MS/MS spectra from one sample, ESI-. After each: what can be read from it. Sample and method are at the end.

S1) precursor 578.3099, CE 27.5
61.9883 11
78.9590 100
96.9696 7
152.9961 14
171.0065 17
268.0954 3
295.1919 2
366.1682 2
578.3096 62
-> The ion is C27H49NO10P-. (p = 0.97).
Assigned peaks: m/z 78.9590 O3P-; m/z 96.9696 H2O4P-; m/z 152.9961 C3H6O5P-; m/z 171.0065 C3H8O6P-; m/z 578.3096 C27H49NO10P- (precursor)

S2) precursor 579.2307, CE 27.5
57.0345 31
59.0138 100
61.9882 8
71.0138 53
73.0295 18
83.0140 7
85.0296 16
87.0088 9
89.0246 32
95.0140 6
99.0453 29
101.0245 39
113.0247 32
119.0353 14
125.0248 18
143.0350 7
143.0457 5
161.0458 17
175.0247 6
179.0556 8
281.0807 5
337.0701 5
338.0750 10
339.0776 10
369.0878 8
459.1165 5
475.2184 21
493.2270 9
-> Likely formula C25H40O15 ([M-H]-, ion C25H39O15-). (p = 0.93).
Assigned peaks: m/z 57.0345 C3H5O-; m/z 59.0138 C2H3O2-; m/z 71.0138 C3H3O2-; m/z 73.0295 C3H5O2-; m/z 83.0140 C4H3O2-; m/z 85.0296 C4H5O2-; m/z 87.0088 C3H3O3-; m/z 89.0246 C3H5O3-; m/z 95.0140 C5H3O2-; m/z 99.0453 C5H7O2-; m/z 101.0245 C4H5O3-; m/z 113.0247 C5H5O3-; m/z 119.0353 C4H7O4-; m/z 125.0248 C6H5O3-; m/z 143.0350 C6H7O4-; m/z 161.0458 C6H9O5-; m/z 175.0247 C6H7O6-; m/z 179.0556 C6H11O6-; m/z 339.0776 C8H19O14-; m/z 475.2184 C22H35O11-

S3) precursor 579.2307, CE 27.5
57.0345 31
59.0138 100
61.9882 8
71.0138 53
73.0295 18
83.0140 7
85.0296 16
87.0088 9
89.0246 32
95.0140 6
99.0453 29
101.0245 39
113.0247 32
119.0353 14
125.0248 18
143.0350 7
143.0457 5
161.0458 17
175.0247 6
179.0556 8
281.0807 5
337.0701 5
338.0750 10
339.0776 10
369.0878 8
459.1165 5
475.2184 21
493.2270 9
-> Likely formula C25H40O15 ([M-H]-, ion C25H39O15-). (p = 0.93).
Assigned peaks: m/z 57.0345 C3H5O-; m/z 59.0138 C2H3O2-; m/z 71.0138 C3H3O2-; m/z 73.0295 C3H5O2-; m/z 83.0140 C4H3O2-; m/z 85.0296 C4H5O2-; m/z 87.0088 C3H3O3-; m/z 89.0246 C3H5O3-; m/z 95.0140 C5H3O2-; m/z 99.0453 C5H7O2-; m/z 101.0245 C4H5O3-; m/z 113.0247 C5H5O3-; m/z 119.0353 C4H7O4-; m/z 125.0248 C6H5O3-; m/z 143.0350 C6H7O4-; m/z 161.0458 C6H9O5-; m/z 175.0247 C6H7O6-; m/z 179.0556 C6H11O6-; m/z 339.0776 C8H19O14-; m/z 475.2184 C22H35O11-

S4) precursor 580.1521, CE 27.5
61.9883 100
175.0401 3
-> No annotation.

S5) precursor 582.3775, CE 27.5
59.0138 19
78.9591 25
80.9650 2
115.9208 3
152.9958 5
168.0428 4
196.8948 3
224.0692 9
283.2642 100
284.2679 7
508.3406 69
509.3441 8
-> [M+CH3COO]- of LPC 18:0, C26H54NO7P; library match, given at the level the spectrum supports. Branching and the place of the chain on the backbone are not determined. Belongs to lysophosphatidylcholine.
Assigned peaks: m/z 78.9591 O3P-; m/z 152.9958 C3H6O5P-; m/z 168.0428 C4H11NO4P-; m/z 224.0692 C7H15NO5P-; m/z 283.2642 C18H35O2-; m/z 508.3406 C25H51NO7P-

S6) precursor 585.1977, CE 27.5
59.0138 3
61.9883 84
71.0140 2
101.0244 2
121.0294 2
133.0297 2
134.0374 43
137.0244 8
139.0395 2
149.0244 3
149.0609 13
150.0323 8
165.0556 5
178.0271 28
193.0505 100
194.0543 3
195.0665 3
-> The ion is C30H33O12-. (p = 1.00).
Assigned peaks: m/z 134.0374 C8H6O2-•; m/z 137.0244 C7H5O3-; m/z 149.0609 C9H9O2-; m/z 165.0556 C9H9O3-; m/z 178.0271 C9H6O4-•; m/z 193.0505 C10H9O4-

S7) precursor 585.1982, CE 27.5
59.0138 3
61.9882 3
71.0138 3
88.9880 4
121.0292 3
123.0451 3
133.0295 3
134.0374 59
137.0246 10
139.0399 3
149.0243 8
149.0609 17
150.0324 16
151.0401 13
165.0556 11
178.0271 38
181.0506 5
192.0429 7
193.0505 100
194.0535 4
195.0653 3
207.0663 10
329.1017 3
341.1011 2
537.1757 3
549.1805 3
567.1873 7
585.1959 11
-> Likely formula C30H34O12 ([M-H]-, ion C30H33O12-). (p = 0.97).
Assigned peaks: m/z 134.0374 C8H6O2-•; m/z 137.0246 C7H5O3-; m/z 149.0243 C8H5O3-; m/z 149.0609 C9H9O2-; m/z 150.0324 C8H6O3-•; m/z 151.0401 C8H7O3-; m/z 165.0556 C9H9O3-; m/z 178.0271 C9H6O4-•; m/z 181.0506 C9H9O4-; m/z 193.0505 C10H9O4-; m/z 207.0663 C11H11O4-; m/z 567.1873 C30H31O11-; m/z 585.1959 C30H33O12- (precursor)
Possible structures for C30H34O12 [M-H]- (probability): COc1cc(C(O)C(CO)Oc2ccc(C(O)C(CO)Oc3ccc(C=CC(=O)O)cc3OC)cc2OC)ccc1O (in silico) (16%); COc1cc(C=CC(=O)OCC(O)C(O)c2ccc(OC(CO)C(O)c3ccc(O)c(OC)c3)c(OC)c2)ccc1O (in silico) (3%); not listed (81%)

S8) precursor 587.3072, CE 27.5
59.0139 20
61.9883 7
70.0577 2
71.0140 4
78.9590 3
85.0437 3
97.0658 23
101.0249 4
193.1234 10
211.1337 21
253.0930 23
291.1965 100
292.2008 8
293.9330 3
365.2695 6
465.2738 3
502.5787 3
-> The ion is C29H47O12-. Class: Fatty Acyls. (p = 0.97).
Assigned peaks: m/z 59.0139 C2H3O2-; m/z 97.0658 C6H9O-; m/z 101.0249 C4H5O3-; m/z 193.1234 C12H17O2-; m/z 211.1337 C12H19O3-; m/z 253.0930 C9H17O8-; m/z 291.1965 C18H27O3-; m/z 365.2695 C22H37O4-
Possible structures for C27H44O10 [M+CH3COO]- (probability): CCC=CCC1C(=O)C=CC1CCCCCCCC(=O)OCC(O)COC1OC(CO)C(O)C(O)C1O (14%); not listed (86%)

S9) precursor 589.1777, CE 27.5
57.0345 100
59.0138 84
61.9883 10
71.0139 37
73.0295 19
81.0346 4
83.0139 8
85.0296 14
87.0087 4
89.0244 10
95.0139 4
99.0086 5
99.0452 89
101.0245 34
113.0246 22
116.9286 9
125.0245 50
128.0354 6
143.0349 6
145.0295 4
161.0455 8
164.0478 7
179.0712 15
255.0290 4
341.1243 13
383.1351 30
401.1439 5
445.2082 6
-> The ion is C25H33O16-. (p = 0.99).
Assigned peaks: m/z 57.0345 C3H5O-; m/z 59.0138 C2H3O2-; m/z 71.0139 C3H3O2-; m/z 73.0295 C3H5O2-; m/z 83.0139 C4H3O2-; m/z 85.0296 C4H5O2-; m/z 87.0087 C3H3O3-; m/z 89.0244 C3H5O3-; m/z 99.0086 C4H3O3-; m/z 99.0452 C5H7O2-; m/z 101.0245 C4H5O3-; m/z 113.0246 C5H5O3-; m/z 125.0245 C6H5O3-; m/z 143.0349 C6H7O4-; m/z 145.0295 C9H5O2-; m/z 161.0455 C6H9O5-; m/z 179.0712 C10H11O3-; m/z 341.1243 C16H21O8-; m/z 383.1351 C18H23O9-

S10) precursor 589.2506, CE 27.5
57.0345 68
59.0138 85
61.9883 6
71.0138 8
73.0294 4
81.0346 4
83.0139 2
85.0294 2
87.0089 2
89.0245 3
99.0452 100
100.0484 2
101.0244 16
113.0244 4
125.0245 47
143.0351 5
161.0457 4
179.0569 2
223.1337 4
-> The ion is C27H41O14-. (p = 0.99).
Assigned peaks: m/z 57.0345 C3H5O-; m/z 59.0138 C2H3O2-; m/z 71.0138 C3H3O2-; m/z 99.0452 C5H7O2-; m/z 101.0244 C4H5O3-; m/z 125.0245 C6H5O3-; m/z 143.0351 C6H7O4-; m/z 223.1337 C13H19O3-

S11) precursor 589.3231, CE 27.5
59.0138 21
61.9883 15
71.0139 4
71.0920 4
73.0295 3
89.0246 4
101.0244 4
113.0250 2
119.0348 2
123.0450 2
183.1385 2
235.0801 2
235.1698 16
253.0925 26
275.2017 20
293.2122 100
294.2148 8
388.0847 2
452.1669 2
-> The ion is C29H49O12-. (p = 0.97).
Assigned peaks: m/z 59.0138 C2H3O2-; m/z 71.0139 C3H3O2-; m/z 89.0246 C3H5O3-; m/z 235.1698 C15H23O2-; m/z 253.0925 C9H17O8-; m/z 275.2017 C18H27O2-; m/z 293.2122 C18H29O3-

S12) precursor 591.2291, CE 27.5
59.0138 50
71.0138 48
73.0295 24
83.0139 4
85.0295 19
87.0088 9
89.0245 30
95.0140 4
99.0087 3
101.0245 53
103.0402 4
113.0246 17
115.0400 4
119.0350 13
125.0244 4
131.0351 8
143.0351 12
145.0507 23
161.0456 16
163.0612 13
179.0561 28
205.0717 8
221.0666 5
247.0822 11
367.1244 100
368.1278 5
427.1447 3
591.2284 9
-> Tentative composition C26H39O15-. (p = 0.88).
Assigned peaks: m/z 59.0138 C2H3O2-; m/z 71.0138 C3H3O2-; m/z 73.0295 C3H5O2-; m/z 83.0139 C4H3O2-; m/z 85.0295 C4H5O2-; m/z 87.0088 C3H3O3-; m/z 89.0245 C3H5O3-; m/z 101.0245 C4H5O3-; m/z 103.0402 C4H7O3-; m/z 113.0246 C5H5O3-; m/z 115.0400 C5H7O3-; m/z 119.0350 C4H7O4-; m/z 131.0351 C5H7O4-; m/z 143.0351 C6H7O4-; m/z 145.0507 C6H9O4-; m/z 161.0456 C6H9O5-; m/z 163.0612 C6H11O5-; m/z 179.0561 C6H11O6-; m/z 205.0717 C8H13O6-; m/z 221.0666 C8H13O7-; m/z 247.0822 C10H15O7-; m/z 367.1244 C14H23O11-; m/z 591.2284 C26H39O15- (precursor)

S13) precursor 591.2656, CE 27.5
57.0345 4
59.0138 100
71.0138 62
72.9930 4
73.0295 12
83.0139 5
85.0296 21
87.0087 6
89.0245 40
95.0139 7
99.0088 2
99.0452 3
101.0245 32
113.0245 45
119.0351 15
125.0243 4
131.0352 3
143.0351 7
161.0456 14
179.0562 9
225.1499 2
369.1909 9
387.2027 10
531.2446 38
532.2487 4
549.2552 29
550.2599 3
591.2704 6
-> The ion is C27H43O14-. (p = 1.00).
Assigned peaks: m/z 57.0345 C3H5O-; m/z 59.0138 C2H3O2-; m/z 71.0138 C3H3O2-; m/z 73.0295 C3H5O2-; m/z 83.0139 C4H3O2-; m/z 85.0296 C4H5O2-; m/z 87.0087 C3H3O3-; m/z 89.0245 C3H5O3-; m/z 95.0139 C5H3O2-; m/z 101.0245 C4H5O3-; m/z 113.0245 C5H5O3-; m/z 119.0351 C4H7O4-; m/z 125.0243 C6H5O3-; m/z 143.0351 C6H7O4-; m/z 161.0456 C6H9O5-; m/z 179.0562 C6H11O6-; m/z 387.2027 C19H31O8-; m/z 531.2446 C25H39O12-; m/z 549.2552 C25H41O13-; m/z 591.2704 C27H43O14- (precursor)

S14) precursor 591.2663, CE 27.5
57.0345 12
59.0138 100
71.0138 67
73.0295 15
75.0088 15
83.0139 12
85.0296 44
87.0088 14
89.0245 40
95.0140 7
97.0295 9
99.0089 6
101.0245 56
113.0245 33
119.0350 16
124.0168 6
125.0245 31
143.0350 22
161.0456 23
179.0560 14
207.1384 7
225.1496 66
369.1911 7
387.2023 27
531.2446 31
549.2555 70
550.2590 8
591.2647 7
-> The ion is C27H43O14-. (p = 1.00).
Assigned peaks: m/z 57.0345 C3H5O-; m/z 59.0138 C2H3O2-; m/z 71.0138 C3H3O2-; m/z 73.0295 C3H5O2-; m/z 75.0088 C2H3O3-; m/z 83.0139 C4H3O2-; m/z 85.0296 C4H5O2-; m/z 87.0088 C3H3O3-; m/z 89.0245 C3H5O3-; m/z 95.0140 C5H3O2-; m/z 97.0295 C5H5O2-; m/z 99.0089 C4H3O3-; m/z 101.0245 C4H5O3-; m/z 113.0245 C5H5O3-; m/z 119.0350 C4H7O4-; m/z 125.0245 C6H5O3-; m/z 143.0350 C6H7O4-; m/z 161.0456 C6H9O5-; m/z 179.0560 C6H11O6-; m/z 207.1384 C13H19O2-; m/z 225.1496 C13H21O3-; m/z 387.2023 C19H31O8-; m/z 531.2446 C25H39O12-; m/z 549.2555 C25H41O13-; m/z 591.2647 C27H43O14- (precursor)

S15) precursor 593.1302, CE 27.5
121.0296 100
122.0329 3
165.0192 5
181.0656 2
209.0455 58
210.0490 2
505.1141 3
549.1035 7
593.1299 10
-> Likely formula C30H26O13 ([M-H]-, ion C30H25O13-). (p = 0.93).
Assigned peaks: m/z 121.0296 C7H5O2-; m/z 165.0192 C8H5O4-; m/z 209.0455 C10H9O5-; m/z 549.1035 C28H21O12-; m/z 593.1299 C30H25O13- (precursor)
Possible structures for C30H26O13 [M-H]- (probability): O=C(O)c1ccc(C(=O)OCCOC(=O)c2ccc(C(=O)OCCOC(=O)c3ccc(C(=O)OCCO)cc3)cc2)cc1 (29%); not listed (71%)

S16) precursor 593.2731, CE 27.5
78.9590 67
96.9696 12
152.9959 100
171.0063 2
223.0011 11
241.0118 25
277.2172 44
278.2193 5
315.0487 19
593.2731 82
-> Lipid: LPI 18:3 (C27H47O12P, [M-H]-). The chain is known only by its carbons and double bonds.
Assigned peaks: m/z 78.9590 O3P-; m/z 96.9696 H2O4P-; m/z 152.9959 C3H6O5P-; m/z 223.0011 C6H8O7P-; m/z 241.0118 C6H10O8P-; m/z 277.2172 C18H29O2-; m/z 315.0487 C9H16O10P-; m/z 593.2731 C27H46O12P- (precursor)

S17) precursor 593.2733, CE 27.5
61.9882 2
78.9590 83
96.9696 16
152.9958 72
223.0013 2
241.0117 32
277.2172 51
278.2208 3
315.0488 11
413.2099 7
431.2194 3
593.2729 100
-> Lipid: LPI 18:3 (C27H47O12P, [M-H]-). Double-bond position and branching are not determined.
Assigned peaks: m/z 78.9590 O3P-; m/z 96.9696 H2O4P-; m/z 152.9958 C3H6O5P-; m/z 241.0117 C6H10O8P-; m/z 277.2172 C18H29O2-; m/z 315.0488 C9H16O10P-; m/z 413.2099 C21H34O6P-; m/z 593.2729 C27H46O12P- (precursor)

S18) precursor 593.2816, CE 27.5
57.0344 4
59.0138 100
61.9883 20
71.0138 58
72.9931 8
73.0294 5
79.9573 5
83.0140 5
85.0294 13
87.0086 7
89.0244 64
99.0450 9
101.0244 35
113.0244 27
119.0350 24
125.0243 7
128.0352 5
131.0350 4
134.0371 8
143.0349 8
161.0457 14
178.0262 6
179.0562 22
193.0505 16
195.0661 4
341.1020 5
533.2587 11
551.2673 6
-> The ion is C27H45O14-. (p = 0.95).
Assigned peaks: m/z 59.0138 C2H3O2-; m/z 71.0138 C3H3O2-; m/z 72.9931 C2HO3-; m/z 73.0294 C3H5O2-; m/z 83.0140 C4H3O2-; m/z 85.0294 C4H5O2-; m/z 87.0086 C3H3O3-; m/z 89.0244 C3H5O3-; m/z 99.0450 C5H7O2-; m/z 101.0244 C4H5O3-; m/z 113.0244 C5H5O3-; m/z 119.0350 C4H7O4-; m/z 125.0243 C6H5O3-; m/z 131.0350 C5H7O4-; m/z 143.0349 C6H7O4-; m/z 161.0457 C6H9O5-; m/z 179.0562 C6H11O6-; m/z 193.0505 C10H9O4-

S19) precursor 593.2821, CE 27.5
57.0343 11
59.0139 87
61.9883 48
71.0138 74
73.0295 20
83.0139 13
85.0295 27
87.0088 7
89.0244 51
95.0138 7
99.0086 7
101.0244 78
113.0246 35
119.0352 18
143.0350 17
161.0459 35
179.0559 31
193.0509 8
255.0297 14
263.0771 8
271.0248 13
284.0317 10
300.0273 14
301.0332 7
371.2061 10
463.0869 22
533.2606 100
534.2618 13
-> The ion is C27H45O14-. (p = 0.99).
Assigned peaks: m/z 57.0343 C3H5O-; m/z 59.0139 C2H3O2-; m/z 71.0138 C3H3O2-; m/z 73.0295 C3H5O2-; m/z 83.0139 C4H3O2-; m/z 85.0295 C4H5O2-; m/z 87.0088 C3H3O3-; m/z 89.0244 C3H5O3-; m/z 95.0138 C5H3O2-; m/z 99.0086 C4H3O3-; m/z 101.0244 C4H5O3-; m/z 113.0246 C5H5O3-; m/z 119.0352 C4H7O4-; m/z 143.0350 C6H7O4-; m/z 161.0459 C6H9O5-; m/z 179.0559 C6H11O6-; m/z 193.0509 C10H9O4-; m/z 263.0771 C10H15O8-; m/z 300.0273 C15H8O7-•; m/z 533.2606 C25H41O12-

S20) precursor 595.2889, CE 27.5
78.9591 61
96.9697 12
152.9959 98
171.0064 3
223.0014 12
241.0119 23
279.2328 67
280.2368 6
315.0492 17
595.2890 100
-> Lipid: LPI 18:2 (C27H49O12P, [M-H]-). The chain is known only by its carbons and double bonds.
Assigned peaks: m/z 78.9591 O3P-; m/z 96.9697 H2O4P-; m/z 152.9959 C3H6O5P-; m/z 223.0014 C6H8O7P-; m/z 241.0119 C6H10O8P-; m/z 279.2328 C18H31O2-; m/z 315.0492 C9H16O10P-; m/z 595.2890 C27H48O12P- (precursor)

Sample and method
Source given for the study: Allium macrostemon
Mass spectrometer: Q Exactive
Dataset: Reference metabolome of Allium macrostemon, several tissues, redundant spectra removed
